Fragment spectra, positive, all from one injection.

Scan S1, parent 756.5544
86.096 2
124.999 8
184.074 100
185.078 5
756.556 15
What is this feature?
C42H79NO8P+; most likely C42H78NO8P as [M+H]+. No structure assigned. Class: Glycerophospholipids. (p = 0.98). RT = 9.7 min.
Fragment ions: m/z 756.556 precursor; m/z 124.999 C2H6O4P+

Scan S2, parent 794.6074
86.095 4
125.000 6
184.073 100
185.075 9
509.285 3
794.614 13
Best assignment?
[M+H]+ of PC O-38:5, C46H84NO7P (rule-based lipid annotation). RT = 9.7 min.
Fragment ions: m/z 125.000 C2H6O4P+

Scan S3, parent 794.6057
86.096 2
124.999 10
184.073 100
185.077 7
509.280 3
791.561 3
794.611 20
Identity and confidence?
Level 3: PC O-38:5 | C46H84NO7P | [M+H]+. Sum composition; the individual chains are not resolved. RT = 9.7 min.
Fragment ions: m/z 794.611 precursor; m/z 124.999 C2H6O4P+

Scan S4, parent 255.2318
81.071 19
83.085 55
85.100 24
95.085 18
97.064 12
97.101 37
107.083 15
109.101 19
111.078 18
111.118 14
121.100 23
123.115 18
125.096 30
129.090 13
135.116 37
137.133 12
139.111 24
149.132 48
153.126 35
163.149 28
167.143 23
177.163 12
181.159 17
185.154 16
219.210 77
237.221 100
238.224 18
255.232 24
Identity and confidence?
The ion is C16H31O2+. (p = 1.00). RT = 9.7 min.
Fragment ions: m/z 255.232 precursor; m/z 237.221 C16H29O+ loss of H2O; m/z 219.210 C16H27+ loss of 2 H2O; m/z 185.154 C11H21O2+ loss of C5H10; m/z 181.159 C12H21O+ loss of C4H10O; m/z 177.163 C13H21+ loss of C3H10O2; m/z 167.143 C11H19O+ loss of C5H12O; m/z 139.111 C9H15O+; m/z 137.133 C10H17+; m/z 135.116 C10H15+; m/z 129.090 C7H13O2+; m/z 125.096 C8H13O+; m/z 109.101 C8H13+; m/z 97.101 C7H13+; m/z 97.064 C6H9O+; m/z 95.085 C7H11+; m/z 85.100 C6H13+; m/z 83.085 C6H11+

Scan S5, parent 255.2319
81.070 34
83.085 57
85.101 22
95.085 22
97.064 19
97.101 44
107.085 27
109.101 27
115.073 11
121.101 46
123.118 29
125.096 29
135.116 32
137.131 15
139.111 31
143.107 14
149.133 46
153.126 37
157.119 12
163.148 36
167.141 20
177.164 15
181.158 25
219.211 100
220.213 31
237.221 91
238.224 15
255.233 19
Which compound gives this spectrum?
The ion is C16H31O2+. (p = 1.00). RT = 9.8 min.
Fragment ions: m/z 255.233 precursor; m/z 237.221 C16H29O+ loss of H2O; m/z 219.211 C16H27+ loss of 2 H2O; m/z 181.158 C12H21O+ loss of C4H10O; m/z 177.164 C13H21+ loss of C3H10O2; m/z 153.126 C10H17O+; m/z 143.107 C8H15O2+; m/z 139.111 C9H15O+; m/z 137.131 C10H17+; m/z 135.116 C10H15+; m/z 125.096 C8H13O+; m/z 121.101 C9H13+; m/z 109.101 C8H13+; m/z 107.085 C8H11+; m/z 97.101 C7H13+; m/z 97.064 C6H9O+; m/z 95.085 C7H11+; m/z 85.101 C6H13+; m/z 83.085 C6H11+; m/z 81.070 C6H9+

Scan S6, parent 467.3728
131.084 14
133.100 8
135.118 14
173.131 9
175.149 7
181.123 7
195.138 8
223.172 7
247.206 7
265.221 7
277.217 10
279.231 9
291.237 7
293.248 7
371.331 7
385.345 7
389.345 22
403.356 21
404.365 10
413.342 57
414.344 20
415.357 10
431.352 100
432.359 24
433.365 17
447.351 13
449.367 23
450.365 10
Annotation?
The ion is C28H51O5+. (p = 0.92). RT = 9.8 min.
Fragment ions: m/z 432.359 C28H48O3+•; m/z 431.352 C28H47O3+ loss of 2 H2O; m/z 413.342 C28H45O2+ loss of 3 H2O; m/z 404.365 C27H48O2+•; m/z 403.356 C27H47O2+ loss of CH2O2 + H2O; m/z 385.345 C27H45O+ loss of CH6O4; m/z 371.331 C26H43O+ loss of C2H8O4; m/z 293.248 C19H33O2+; m/z 279.231 C18H31O2+; m/z 277.217 C18H29O2+; m/z 195.138 C12H19O2+; m/z 173.131 C13H17+; m/z 133.100 C10H13+; m/z 131.084 C10H11+

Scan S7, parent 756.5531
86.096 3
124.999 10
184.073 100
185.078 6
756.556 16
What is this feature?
C42H79NO8P+; most likely C42H78NO8P as [M+H]+. No structure assigned. Class: Glycerophospholipids. (p = 0.98). RT = 9.8 min.
Fragment ions: m/z 756.556 precursor; m/z 124.999 C2H6O4P+

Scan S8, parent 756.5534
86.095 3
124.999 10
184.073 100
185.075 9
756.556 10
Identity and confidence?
Level 3: PC 34:3 | C42H78NO8P | [M+H]+. RT = 9.8 min.
Fragment ions: m/z 756.556 precursor; m/z 124.999 C2H6O4P+

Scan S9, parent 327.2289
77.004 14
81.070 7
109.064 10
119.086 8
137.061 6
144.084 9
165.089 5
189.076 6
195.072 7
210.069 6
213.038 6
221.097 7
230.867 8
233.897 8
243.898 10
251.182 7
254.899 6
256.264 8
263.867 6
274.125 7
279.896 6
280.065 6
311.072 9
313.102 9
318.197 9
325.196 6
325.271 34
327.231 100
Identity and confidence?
Not annotated. RT = 10.0 min

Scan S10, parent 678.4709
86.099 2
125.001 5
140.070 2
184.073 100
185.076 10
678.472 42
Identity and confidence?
The ion is C35H69NO9P+. Class: Glycerophospholipids. (p = 0.98). RT = 10.1 min

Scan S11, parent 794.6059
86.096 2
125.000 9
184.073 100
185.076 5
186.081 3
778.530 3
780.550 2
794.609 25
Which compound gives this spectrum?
Level 3: PC O-38:5 | C46H84NO7P | [M+H]+. RT = 10.2 min.
Fragment ions: m/z 794.609 precursor; m/z 125.000 C2H6O4P+

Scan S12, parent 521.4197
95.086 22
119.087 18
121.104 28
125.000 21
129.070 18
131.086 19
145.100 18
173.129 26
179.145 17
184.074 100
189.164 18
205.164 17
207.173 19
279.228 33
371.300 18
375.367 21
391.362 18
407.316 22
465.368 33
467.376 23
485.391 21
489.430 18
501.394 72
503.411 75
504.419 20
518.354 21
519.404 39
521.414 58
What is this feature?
Unassigned. RT = 10.4 min

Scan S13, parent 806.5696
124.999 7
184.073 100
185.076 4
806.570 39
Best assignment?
PC 38:6, C46H80NO8P, [M+H]+; phosphatidylcholine by its class-specific fragments. RT = 10.4 min.
Fragment ions: m/z 806.570 precursor; m/z 124.999 C2H6O4P+

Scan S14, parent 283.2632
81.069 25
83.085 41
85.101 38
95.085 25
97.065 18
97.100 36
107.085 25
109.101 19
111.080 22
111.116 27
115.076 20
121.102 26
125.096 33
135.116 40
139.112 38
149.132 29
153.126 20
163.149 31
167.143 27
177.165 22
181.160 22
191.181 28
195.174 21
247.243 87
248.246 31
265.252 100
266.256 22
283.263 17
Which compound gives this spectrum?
The ion is C18H35O2+. (p = 1.00). RT = 10.7 min.
Fragment ions: m/z 283.263 precursor; m/z 265.252 C18H33O+ loss of H2O; m/z 195.174 C13H23O+ loss of C5H12O; m/z 167.143 C11H19O+; m/z 153.126 C10H17O+; m/z 149.132 C11H17+; m/z 139.112 C9H15O+; m/z 135.116 C10H15+; m/z 125.096 C8H13O+; m/z 121.102 C9H13+; m/z 115.076 C6H11O2+; m/z 111.116 C8H15+; m/z 111.080 C7H11O+; m/z 109.101 C8H13+; m/z 107.085 C8H11+; m/z 97.065 C6H9O+; m/z 95.085 C7H11+; m/z 85.101 C6H13+; m/z 83.085 C6H11+; m/z 81.069 C6H9+

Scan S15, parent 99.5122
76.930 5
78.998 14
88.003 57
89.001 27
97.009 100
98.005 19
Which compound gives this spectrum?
Unknown. RT = 10.8 min

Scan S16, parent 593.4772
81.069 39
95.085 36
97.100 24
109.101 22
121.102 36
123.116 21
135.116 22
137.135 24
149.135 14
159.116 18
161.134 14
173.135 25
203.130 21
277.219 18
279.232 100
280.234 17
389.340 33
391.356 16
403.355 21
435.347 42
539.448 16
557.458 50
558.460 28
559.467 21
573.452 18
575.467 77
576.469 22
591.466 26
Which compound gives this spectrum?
The ion is C36H65O6+. (p = 0.95). RT = 10.9 min.
Fragment ions: m/z 575.467 C36H63O5+ loss of H2O; m/z 435.347 C27H47O4+; m/z 403.355 C27H47O2+; m/z 391.356 C26H47O2+; m/z 389.340 C26H45O2+; m/z 279.232 C18H31O2+; m/z 159.116 C12H15+; m/z 135.116 C10H15+; m/z 123.116 C9H15+; m/z 121.102 C9H13+; m/z 109.101 C8H13+; m/z 97.100 C7H13+; m/z 95.085 C7H11+; m/z 81.069 C6H9+

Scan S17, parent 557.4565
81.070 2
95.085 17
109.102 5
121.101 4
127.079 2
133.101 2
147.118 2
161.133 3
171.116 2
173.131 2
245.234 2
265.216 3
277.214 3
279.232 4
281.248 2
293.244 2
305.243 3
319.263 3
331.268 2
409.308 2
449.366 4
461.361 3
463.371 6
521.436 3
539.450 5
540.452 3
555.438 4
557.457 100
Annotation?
The ion is C36H61O4+. (p = 0.94). RT = 10.9 min.
Fragment ions: m/z 557.457 precursor; m/z 540.452 C36H60O3+•; m/z 461.361 C29H49O4+ loss of C7H12; m/z 319.263 C21H35O2+; m/z 279.232 C18H31O2+; m/z 265.216 C17H29O2+; m/z 171.116 C13H15+; m/z 161.133 C12H17+; m/z 133.101 C10H13+; m/z 121.101 C9H13+; m/z 95.085 C7H11+; m/z 81.070 C6H9+

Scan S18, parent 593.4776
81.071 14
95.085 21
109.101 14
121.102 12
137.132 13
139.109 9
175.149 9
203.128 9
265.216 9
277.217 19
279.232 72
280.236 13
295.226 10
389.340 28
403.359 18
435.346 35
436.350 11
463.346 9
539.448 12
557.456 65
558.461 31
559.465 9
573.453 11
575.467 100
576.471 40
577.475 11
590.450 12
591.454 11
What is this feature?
The ion is C36H65O6+. (p = 0.95). RT = 11.0 min.
Fragment ions: m/z 575.467 C36H63O5+ loss of H2O; m/z 557.456 C36H61O4+ loss of 2 H2O; m/z 435.346 C27H47O4+; m/z 389.340 C26H45O2+; m/z 295.226 C18H31O3+; m/z 279.232 C18H31O2+; m/z 265.216 C17H29O2+; m/z 203.128 C10H19O4+; m/z 175.149 C13H19+; m/z 137.132 C10H17+; m/z 121.102 C9H13+; m/z 109.101 C8H13+; m/z 95.085 C7H11+

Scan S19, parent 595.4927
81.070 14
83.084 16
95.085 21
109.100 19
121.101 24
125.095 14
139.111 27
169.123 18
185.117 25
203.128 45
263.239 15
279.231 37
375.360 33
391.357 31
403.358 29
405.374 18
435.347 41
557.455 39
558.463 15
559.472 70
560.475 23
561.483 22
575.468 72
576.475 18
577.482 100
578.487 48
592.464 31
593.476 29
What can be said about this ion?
Ion formula probably C36H67O6+. (p = 0.87). RT = 11.3 min.
Fragment ions: m/z 577.482 C36H65O5+ loss of H2O; m/z 576.475 C36H64O5+•; m/z 559.472 C36H63O4+ loss of 2 H2O; m/z 558.463 C36H62O4+•; m/z 435.347 C27H47O4+; m/z 391.357 C26H47O2+; m/z 375.360 C26H47O+; m/z 279.231 C18H31O2+; m/z 203.128 C10H19O4+; m/z 185.117 C10H17O3+; m/z 139.111 C9H15O+; m/z 125.095 C8H13O+; m/z 121.101 C9H13+; m/z 95.085 C7H11+; m/z 83.084 C6H11+; m/z 81.070 C6H9+

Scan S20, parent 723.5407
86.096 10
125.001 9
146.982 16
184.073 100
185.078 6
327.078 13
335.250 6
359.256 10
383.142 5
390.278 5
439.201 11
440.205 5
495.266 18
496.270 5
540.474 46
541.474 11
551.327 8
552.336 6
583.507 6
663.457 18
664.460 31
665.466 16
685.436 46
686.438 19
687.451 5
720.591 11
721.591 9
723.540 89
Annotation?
The ion is C39H77N2NaO6P+. (p = 0.94). RT = 11.7 min.
Fragment ions: m/z 723.540 precursor; m/z 390.278 C27H36NO+; m/z 146.982 C2H5NaO4P+; m/z 86.096 C5H12N+

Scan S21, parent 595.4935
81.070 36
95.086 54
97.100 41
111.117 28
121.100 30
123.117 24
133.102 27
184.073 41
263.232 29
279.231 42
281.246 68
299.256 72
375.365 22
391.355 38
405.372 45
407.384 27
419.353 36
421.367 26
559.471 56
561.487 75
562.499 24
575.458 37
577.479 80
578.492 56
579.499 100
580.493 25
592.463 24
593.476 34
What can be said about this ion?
Level 4: C36H67O6+. RT = 11.7 min.
Fragment ions: m/z 577.479 C36H65O5+ loss of H2O; m/z 559.471 C36H63O4+ loss of 2 H2O; m/z 421.367 C27H49O3+; m/z 405.372 C27H49O2+; m/z 391.355 C26H47O2+; m/z 281.246 C18H33O2+; m/z 279.231 C18H31O2+; m/z 133.102 C10H13+; m/z 123.117 C9H15+; m/z 111.117 C8H15+; m/z 97.100 C7H13+; m/z 95.086 C7H11+; m/z 81.070 C6H9+

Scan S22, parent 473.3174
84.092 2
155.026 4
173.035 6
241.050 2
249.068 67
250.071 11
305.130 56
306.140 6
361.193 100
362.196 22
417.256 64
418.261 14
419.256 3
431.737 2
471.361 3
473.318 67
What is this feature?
C29H46O3P+; most likely C29H45O3P as [M+H]+. No structure assigned. Class: Benzene and substituted derivatives. (p = 0.93). RT = 11.8 min.
Ranked candidates for C29H45O3P [M+H]+: CC(C)(C)c1ccc(OP(C)(=O)Oc2ccc(C(C)(C)C)cc2C(C)(C)C)c(C(C)(C)C)c1 (0.25); bis(2,4-ditert-butylphenyl) methyl phosphite, COP(Oc1ccc(C(C)(C)C)cc1C(C)(C)C)Oc1ccc(C(C)(C)C)cc1C(C)(C)C (0.14); Cc1cc(C(C)(C)C)c(OP(O)Oc2ccc(C(C)(C)C)cc2C(C)(C)C)c(C(C)(C)C)c1 (0.11); not listed (0.50)
Fragment ions: m/z 473.318 precursor; m/z 361.193 C21H30O3P+; m/z 305.130 C17H22O3P+; m/z 249.068 C13H14O3P+; m/z 173.035 C7H10O3P+

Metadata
Organism or sample type: Homo sapiens
MS platform: maXis 4G
Preparation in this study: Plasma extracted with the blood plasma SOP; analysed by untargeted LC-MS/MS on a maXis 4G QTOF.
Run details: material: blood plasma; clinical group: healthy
Dataset: Nobel twin study blood plasma
Keywords: blood, serum, twins, NAFLD, Cirrhosis
